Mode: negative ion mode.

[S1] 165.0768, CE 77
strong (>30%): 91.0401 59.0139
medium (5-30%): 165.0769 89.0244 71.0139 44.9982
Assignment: Composition C6H13O5-; not identified further. Estimated probability 1.00. RT = 206 s.
Fragment ions: m/z 44.9982 CHO2-; m/z 59.0139 C2H3O2-; m/z 71.0139 C3H3O2- (C3H10O3 lost); m/z 89.0244 C3H5O3- (C3H8O2 lost); m/z 91.0401 C3H7O3- (C3H6O2 lost); m/z 165.0769 C6H13O5- (precursor)

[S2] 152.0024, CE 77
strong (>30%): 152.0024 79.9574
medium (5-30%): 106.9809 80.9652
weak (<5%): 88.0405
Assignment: Composition C3H6NO4S-; not identified further. Likely class: Organic sulfonic acids and derivatives. Estimated probability 1.00. RT = 220 s.
Fragment ions: m/z 80.9652 HO3S- (C3H5NO lost); m/z 88.0405 C3H6NO2- (O2S lost); m/z 106.9809 C2H3O3S- (CH3NO lost); m/z 152.0024 C3H6NO4S- (precursor)

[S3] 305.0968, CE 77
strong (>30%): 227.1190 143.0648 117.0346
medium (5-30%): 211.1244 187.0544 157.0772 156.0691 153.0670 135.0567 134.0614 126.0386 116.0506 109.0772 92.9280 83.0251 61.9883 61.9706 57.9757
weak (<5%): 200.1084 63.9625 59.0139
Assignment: Composition C15H17N2O3S-; not identified further. Estimated probability 0.93. RT = 193 s.
Fragment ions: m/z 57.9757 CNS-; m/z 59.0139 C2H3O2-; m/z 83.0251 C3H3N2O-; m/z 109.0772 C6H9N2-; m/z 116.0506 C8H6N-; m/z 117.0346 C8H5O-; m/z 126.0386 C6H8NS-; m/z 134.0614 C8H8NO-; m/z 135.0567 C7H7N2O-; m/z 143.0648 C6H11N2S-; m/z 153.0670 C7H9N2O2-; m/z 157.0772 C10H9N2-; m/z 187.0544 C7H11N2O2S-; m/z 200.1084 C13H14NO-; m/z 211.1244 C14H15N2- (CH2O3S lost); m/z 227.1190 C14H15N2O- (CH2O2S lost)

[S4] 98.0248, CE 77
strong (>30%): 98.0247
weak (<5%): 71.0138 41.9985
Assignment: C4H4NO2-; most likely C4H5NO2 as [M-H]-. No structure assigned. Estimated probability 0.96. RT = 216 s.
Fragment ions: m/z 41.9985 CNO- (C3H4O lost); m/z 71.0138 C3H3O2- (HCN lost); m/z 98.0247 C4H4NO2- (precursor)

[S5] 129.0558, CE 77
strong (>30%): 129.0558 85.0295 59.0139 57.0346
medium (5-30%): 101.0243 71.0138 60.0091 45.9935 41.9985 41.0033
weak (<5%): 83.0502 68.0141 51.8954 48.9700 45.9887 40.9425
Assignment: C6H9O3-; most likely C6H10O3 as [M-H]-. No structure assigned. Estimated probability 0.98. RT = 219 s.
Structure candidates for C6H10O3 [M-H]-, most likely first: 4-Acetylbutyric acid, CC(=O)CCCC(=O)O: 0.42; 6-hydroxyhexane-2,4-dione, CC(=O)CC(=O)CCO: 0.06; 3-Oxobutyl acetate, CC(=O)CCOC(C)=O: 0.04; other: 0.48
Fragment ions: m/z 41.0033 C2HO- (C4H8O2 lost); m/z 57.0346 C3H5O- (C3H4O2 lost); m/z 59.0139 C2H3O2- (C4H6O lost); m/z 71.0138 C3H3O2- (C3H6O lost); m/z 83.0502 C5H7O- (CH2O2 lost); m/z 85.0295 C4H5O2- (C2H4O lost); m/z 101.0243 C4H5O3- (C2H4 lost); m/z 129.0558 C6H9O3- (precursor)

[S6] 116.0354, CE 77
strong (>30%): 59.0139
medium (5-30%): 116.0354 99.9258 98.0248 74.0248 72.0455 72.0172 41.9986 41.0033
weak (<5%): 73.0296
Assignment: C4H6NO3-; most likely C4H7NO3 as [M-H]-. No structure assigned. Estimated probability 0.98. RT = 220 s.
Fragment ions: m/z 41.0033 C2HO- (C2H5NO2 lost); m/z 41.9986 CNO- (C3H6O2 lost); m/z 59.0139 C2H3O2- (C2H3NO lost); m/z 72.0455 C3H6NO- (CO2 lost); m/z 73.0296 C3H5O2- (HNCO lost); m/z 74.0248 C2H4NO2- (C2H2O lost); m/z 98.0248 C4H4NO2- (H2O lost); m/z 116.0354 C4H6NO3- (precursor)

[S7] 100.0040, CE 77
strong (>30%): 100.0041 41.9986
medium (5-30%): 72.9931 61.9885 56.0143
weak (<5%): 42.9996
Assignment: Composition C3H2NO3-; not identified further. Estimated probability 1.00. RT = 198 s.
Fragment ions: m/z 41.9986 CNO- (C2H2O2 lost); m/z 56.0143 C2H2NO- (CO2 lost); m/z 72.9931 C2HO3- (HCN lost); m/z 100.0041 C3H2NO3- (precursor)

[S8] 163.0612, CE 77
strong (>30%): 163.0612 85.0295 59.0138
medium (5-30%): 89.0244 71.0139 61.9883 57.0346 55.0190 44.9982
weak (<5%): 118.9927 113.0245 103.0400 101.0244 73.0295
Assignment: Composition C6H11O5-; not identified further. Estimated probability 1.00. RT = 186 s.
Fragment ions: m/z 44.9982 CHO2-; m/z 55.0190 C3H3O-; m/z 57.0346 C3H5O-; m/z 59.0138 C2H3O2-; m/z 71.0139 C3H3O2- (C3H8O3 lost); m/z 73.0295 C3H5O2- (C3H6O3 lost); m/z 85.0295 C4H5O2- (C2H6O3 lost); m/z 89.0244 C3H5O3- (C3H6O2 lost); m/z 101.0244 C4H5O3- (C2H6O2 lost); m/z 103.0400 C4H7O3- (C2H4O2 lost); m/z 113.0245 C5H5O3- (CH6O2 lost); m/z 163.0612 C6H11O5- (precursor)

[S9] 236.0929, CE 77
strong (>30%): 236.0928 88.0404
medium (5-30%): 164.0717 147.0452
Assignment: Putatively N-lactoyl-phenylalanine (C12H15NO4, [M-H]-): OC(=NC(Cc1ccccc1)C(=O)O)C(C)O. RT = 211 s.
Fragment ions: m/z 88.0404 C3H6NO2-; m/z 147.0452 C9H7O2- from *C(Cc1ccccc1)C(=O)O; m/z 164.0717 C9H10NO2- (C3H4O2 lost); m/z 236.0928 C12H14NO4- (precursor)

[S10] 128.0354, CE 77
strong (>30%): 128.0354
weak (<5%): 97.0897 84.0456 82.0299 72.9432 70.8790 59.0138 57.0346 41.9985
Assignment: Composition C5H6NO3-; not identified further. Estimated probability 1.00. RT = 217 s.
Fragment ions: m/z 41.9985 CNO- (C4H6O2 lost); m/z 57.0346 C3H5O- (C2HNO2 lost); m/z 59.0138 C2H3O2- (C3H3NO lost); m/z 82.0299 C4H4NO- (CH2O2 lost); m/z 84.0456 C4H6NO- (CO2 lost); m/z 128.0354 C5H6NO3- (precursor)

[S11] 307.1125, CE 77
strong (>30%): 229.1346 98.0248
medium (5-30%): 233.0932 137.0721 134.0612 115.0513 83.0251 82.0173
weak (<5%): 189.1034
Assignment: Composition C15H19N2O3S-; not identified further. Likely class: Carboxylic acids and derivatives. Estimated probability 0.93. RT = 214 s.
Fragment ions: m/z 83.0251 C3H3N2O-; m/z 98.0248 C4H4NO2-; m/z 115.0513 C4H7N2O2-; m/z 134.0612 C8H8NO-; m/z 137.0721 C7H9N2O-; m/z 189.1034 C11H13N2O-; m/z 229.1346 C14H17N2O- (CH2O2S lost); m/z 233.0932 C12H13N2O3- (C3H6S lost)

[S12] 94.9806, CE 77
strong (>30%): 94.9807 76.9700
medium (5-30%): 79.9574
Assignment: Composition CH3O3S-; not identified further. Possibly formed in the source. Estimated probability 0.91. RT = 191 s.
Fragment ions: m/z 76.9700 CHO2S- (H2O lost); m/z 94.9807 CH3O3S- (precursor)

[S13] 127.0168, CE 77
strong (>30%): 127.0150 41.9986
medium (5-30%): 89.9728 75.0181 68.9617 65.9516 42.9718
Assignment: No confident match or formula. RT = 211 s

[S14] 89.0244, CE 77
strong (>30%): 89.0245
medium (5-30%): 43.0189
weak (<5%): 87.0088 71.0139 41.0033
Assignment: Composition C3H5O3-; not identified further. Estimated probability 1.00. RT = 218 s.
Fragment ions: m/z 41.0033 C2HO- (CH4O2 lost); m/z 43.0189 C2H3O- (CH2O2 lost); m/z 71.0139 C3H3O2- (H2O lost); m/z 89.0245 C3H5O3- (precursor)

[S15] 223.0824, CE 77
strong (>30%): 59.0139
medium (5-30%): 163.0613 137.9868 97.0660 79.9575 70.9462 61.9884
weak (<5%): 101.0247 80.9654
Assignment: Composition C8H15O7-; not identified further. Likely class: Organooxygen compounds. Estimated probability 1.00. RT = 194 s.
Fragment ions: m/z 59.0139 C2H3O2-; m/z 97.0660 C6H9O-; m/z 101.0247 C4H5O3-; m/z 163.0613 C6H11O5- (C2H4O2 lost)

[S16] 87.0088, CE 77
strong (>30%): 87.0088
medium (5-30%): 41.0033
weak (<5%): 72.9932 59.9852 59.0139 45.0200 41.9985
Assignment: Composition C3H3O3-; not identified further. Estimated probability 1.00. RT = 221 s.
Fragment ions: m/z 41.0033 C2HO- (CH2O2 lost); m/z 59.0139 C2H3O2- (CO lost); m/z 72.9932 C2HO3- (CH2 lost); m/z 87.0088 C3H3O3- (precursor)

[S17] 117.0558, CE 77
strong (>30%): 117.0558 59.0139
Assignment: Composition C5H9O3-; not identified further. Estimated probability 1.00. RT = 220 s.
Fragment ions: m/z 59.0139 C2H3O2- (C3H6O lost); m/z 117.0558 C5H9O3- (precursor)

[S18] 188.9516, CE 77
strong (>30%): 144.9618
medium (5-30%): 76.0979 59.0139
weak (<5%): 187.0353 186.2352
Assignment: C7H3Cl2O2-; most likely C7H4Cl2O2 as [M-H]-. No structure assigned. Likely class: Benzene and substituted derivatives. Estimated probability 0.99. RT = 218 s.
Structure candidates for C7H4Cl2O2 [M-H]-, most likely first: 2,4-Dichlorobenzoic acid, O=C(O)c1ccc(Cl)cc1Cl: 0.49; 3,4-dichlorobenzoic acid, O=C(O)c1ccc(Cl)c(Cl)c1: 0.10; 2,5-dichlorobenzoic acid, O=C(O)c1cc(Cl)ccc1Cl: 0.10; other: 0.31
Fragment ions: m/z 144.9618 C6H3Cl2- (CO2 lost)

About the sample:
Source: Mus musculus
MS platform: Thermo orbitrap exploris 240
Preparation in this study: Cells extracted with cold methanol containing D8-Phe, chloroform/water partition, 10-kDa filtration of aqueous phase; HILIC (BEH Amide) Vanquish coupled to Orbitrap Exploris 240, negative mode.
Time: 24 h
Genotype: MBC knockout
Treatment: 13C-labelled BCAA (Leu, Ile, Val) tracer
Material: differentiated brown adipocytes
Sample metadata: chromatography: HILIC; ACQUITY UPLC BEH Amide (100 × 2.1mm, 1.7um)
Title: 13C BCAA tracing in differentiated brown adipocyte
